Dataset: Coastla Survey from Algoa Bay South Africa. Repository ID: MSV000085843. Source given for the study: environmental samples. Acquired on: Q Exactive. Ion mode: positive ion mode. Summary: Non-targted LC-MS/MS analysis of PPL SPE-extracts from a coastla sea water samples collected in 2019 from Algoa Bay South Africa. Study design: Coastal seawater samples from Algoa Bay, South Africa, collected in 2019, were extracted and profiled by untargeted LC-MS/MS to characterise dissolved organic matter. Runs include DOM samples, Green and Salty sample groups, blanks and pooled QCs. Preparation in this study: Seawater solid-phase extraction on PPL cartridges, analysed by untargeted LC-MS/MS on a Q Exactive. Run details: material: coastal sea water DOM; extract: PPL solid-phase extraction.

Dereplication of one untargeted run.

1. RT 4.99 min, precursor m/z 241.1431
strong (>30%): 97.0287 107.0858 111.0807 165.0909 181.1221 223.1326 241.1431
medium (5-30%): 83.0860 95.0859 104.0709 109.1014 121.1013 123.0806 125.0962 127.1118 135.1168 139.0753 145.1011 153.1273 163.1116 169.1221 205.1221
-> C13H21O4+; most likely C13H20O4 as [M+H]+. No structure assigned.
Peaks: 83.0860: C6H11+ loss of C7H10O4 | 95.0859: C7H11+ loss of C6H10O4 | 97.0287: C5H5O2+ loss of C8H16O2 | 107.0858: C8H11+ loss of C5H10O4 | 109.1014: C8H13+ loss of C5H8O4 | 111.0807: C7H11O+ loss of C6H10O3 | 121.1013: C9H13+ loss of C4H8O4 | 123.0806: C8H11O+ loss of C5H10O3 | 125.0962: C8H13O+ loss of C5H8O3 | 127.1118: C8H15O+ loss of C5H6O3 | 135.1168: C10H15+ loss of C3H6O4 | 139.0753: C8H11O2+ loss of C5H10O2 | 145.1011: C11H13+ loss of C2H8O4 | 153.1273: C10H17O+ loss of C3H4O3 | 163.1116: C11H15O+ loss of C2H6O3 | 165.0909: C10H13O2+ loss of C3H8O2 | 169.1221: C10H17O2+ loss of C3H4O2 | 181.1221: C11H17O2+ loss of C2H4O2 | 205.1221: C13H17O2+ loss of 2 H2O | 223.1326: C13H19O3+ loss of H2O | 241.1431: C13H21O4+ (precursor)

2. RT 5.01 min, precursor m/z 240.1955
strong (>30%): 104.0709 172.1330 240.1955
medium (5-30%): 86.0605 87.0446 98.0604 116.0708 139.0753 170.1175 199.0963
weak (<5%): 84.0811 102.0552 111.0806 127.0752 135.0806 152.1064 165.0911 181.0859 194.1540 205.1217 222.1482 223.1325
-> C14H26NO2+; most likely C14H25NO2 as [M+H]+. No structure assigned.
Chance of each structure for C14H25NO2 [M+H]+: CC(C)=CCN(CC=C(C)C)CCCC(=O)O (in silico) (11%) | none of these (89%)
Peaks: 86.0605: C4H8NO+ loss of C10H18O | 87.0446: C4H7O2+ loss of C10H19N | 98.0604: C5H8NO+ loss of C9H18O | 104.0709: C4H10NO2+ loss of C10H16 | 116.0708: C5H10NO2+ loss of C9H16 | 139.0753: C8H11O2+ loss of C6H15N | 170.1175: C9H16NO2+ loss of C5H10 | 172.1330: C9H18NO2+ loss of C5H8 | 240.1955: C14H26NO2+ (precursor)

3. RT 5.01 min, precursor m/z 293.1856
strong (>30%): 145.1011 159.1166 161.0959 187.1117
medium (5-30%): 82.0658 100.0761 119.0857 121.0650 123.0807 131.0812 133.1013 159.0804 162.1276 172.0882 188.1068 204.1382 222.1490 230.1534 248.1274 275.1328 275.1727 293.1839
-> Best ion formula, uncertain: C16H25N2O3+.
Peaks: 82.0658: C5H8N+ | 100.0761: C5H10NO+ loss of C11H15NO2 | 119.0857: C9H11+ loss of C7H14N2O3 | 121.0650: C8H9O+ loss of C8H16N2O2 | 123.0807: C8H11O+ loss of C8H14N2O2 | 131.0812: C5H11N2O2+ loss of C11H14O | 133.1013: C10H13+ loss of C6H12N2O3 | 145.1011: C11H13+ loss of C5H12N2O3 | 159.0804: C11H11O+ loss of C5H14N2O2 | 159.1166: C12H15+ loss of C4H10N2O3 | 161.0959: C11H13O+ loss of C5H12N2O2 | 162.1276: C11H16N+ loss of C5H9NO3 | 172.0882: C12H12O+• | 187.1117: C13H15O+ loss of C3H10N2O2 | 188.1068: C12H14NO+ loss of C4H11NO2 | 204.1382: C13H18NO+ loss of C3H7NO2 | 222.1490: C13H20NO2+ loss of C3H5NO | 293.1839: C16H25N2O3+ (precursor)

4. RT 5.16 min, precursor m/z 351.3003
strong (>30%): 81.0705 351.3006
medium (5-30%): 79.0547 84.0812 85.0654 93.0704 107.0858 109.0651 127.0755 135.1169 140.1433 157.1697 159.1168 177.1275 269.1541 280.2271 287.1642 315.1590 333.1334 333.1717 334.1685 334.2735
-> Level 4: C21H38N2O2 | [M+H]+.
Peaks: 79.0547: C6H7+ | 81.0705: C6H9+ | 84.0812: C5H10N+ | 85.0654: C5H9O+ | 93.0704: C7H9+ | 107.0858: C8H11+ | 109.0651: C7H9O+ | 127.0755: C7H11O2+ | 135.1169: C10H15+ | 140.1433: C9H18N+ | 157.1697: C9H21N2+ loss of C12H18O2 | 159.1168: C12H15+ loss of C9H24N2O2 | 177.1275: C12H17O+ loss of C9H22N2O | 280.2271: C17H30NO2+ loss of C4H9N | 351.3006: C21H39N2O2+ (precursor)

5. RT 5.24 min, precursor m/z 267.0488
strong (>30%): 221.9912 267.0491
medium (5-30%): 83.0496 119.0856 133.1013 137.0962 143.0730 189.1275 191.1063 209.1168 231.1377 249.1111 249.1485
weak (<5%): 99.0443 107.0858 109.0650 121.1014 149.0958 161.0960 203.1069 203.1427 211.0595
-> C12H16BrN2+; most likely C12H15BrN2 as [M+H]+. No structure assigned.
Peaks: 107.0858: C8H11+ loss of C4H5BrN2 | 119.0856: C9H11+ loss of C3H5BrN2 | 121.1014: C9H13+ loss of C3H3BrN2 | 133.1013: C10H13+ loss of C2H3BrN2 | 143.0730: C10H9N+• | 221.9912: C10H9BrN+ loss of C2H7N | 267.0491: C12H16BrN2+ (precursor)

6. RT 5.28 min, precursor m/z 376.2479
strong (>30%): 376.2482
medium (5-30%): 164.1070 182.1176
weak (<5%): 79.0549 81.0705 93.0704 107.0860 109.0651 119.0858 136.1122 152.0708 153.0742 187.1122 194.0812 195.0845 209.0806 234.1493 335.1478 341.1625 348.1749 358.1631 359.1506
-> C22H34NO4+; most likely C22H33NO4 as [M+H]+. No structure assigned.
Peaks: 79.0549: C6H7+ | 81.0705: C6H9+ | 93.0704: C7H9+ | 107.0860: C8H11+ | 109.0651: C7H9O+ | 119.0858: C9H11+ | 136.1122: C9H14N+ | 152.0708: C8H10NO2+ | 164.1070: C10H14NO+ | 182.1176: C10H16NO2+ loss of C12H18O2 | 187.1122: C13H15O+ loss of C9H19NO3 | 194.0812: C10H12NO3+ loss of C12H22O | 209.0806: C11H13O4+ loss of C11H21N | 234.1493: C14H20NO2+ loss of C8H14O2 | 376.2482: C22H34NO4+ (precursor)

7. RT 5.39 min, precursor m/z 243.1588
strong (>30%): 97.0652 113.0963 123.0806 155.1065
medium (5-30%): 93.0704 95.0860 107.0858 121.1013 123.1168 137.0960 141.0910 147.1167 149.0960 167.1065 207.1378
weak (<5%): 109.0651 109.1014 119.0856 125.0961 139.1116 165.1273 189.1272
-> C13H23O4+; most likely C13H22O4 as [M+H]+. No structure assigned.
Peaks: 93.0704: C7H9+ loss of C6H14O4 | 95.0860: C7H11+ loss of C6H12O4 | 97.0652: C6H9O+ loss of C7H14O3 | 107.0858: C8H11+ loss of C5H12O4 | 109.1014: C8H13+ loss of C5H10O4 | 113.0963: C7H13O+ loss of C6H10O3 | 119.0856: C9H11+ loss of C4H12O4 | 121.1013: C9H13+ loss of C4H10O4 | 123.0806: C8H11O+ loss of C5H12O3 | 123.1168: C9H15+ loss of C4H8O4 | 125.0961: C8H13O+ loss of C5H10O3 | 137.0960: C9H13O+ loss of C4H10O3 | 141.0910: C8H13O2+ loss of C5H10O2 | 147.1167: C11H15+ loss of C2H8O4 | 149.0960: C10H13O+ loss of C3H10O3 | 155.1065: C9H15O2+ loss of C4H8O2 | 167.1065: C10H15O2+ loss of C3H8O2 | 189.1272: C13H17O+ loss of 3 H2O | 207.1378: C13H19O2+ loss of 2 H2O

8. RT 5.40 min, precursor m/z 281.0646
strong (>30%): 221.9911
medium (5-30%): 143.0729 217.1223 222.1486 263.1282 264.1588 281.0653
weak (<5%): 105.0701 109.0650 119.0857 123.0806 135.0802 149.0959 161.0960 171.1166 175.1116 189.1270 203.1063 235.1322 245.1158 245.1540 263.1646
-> Composition C13H18BrN2+; not identified further.
Peaks: 143.0729: C10H9N+• | 221.9911: C10H9BrN+ loss of C3H9N | 281.0653: C13H18BrN2+ (precursor)
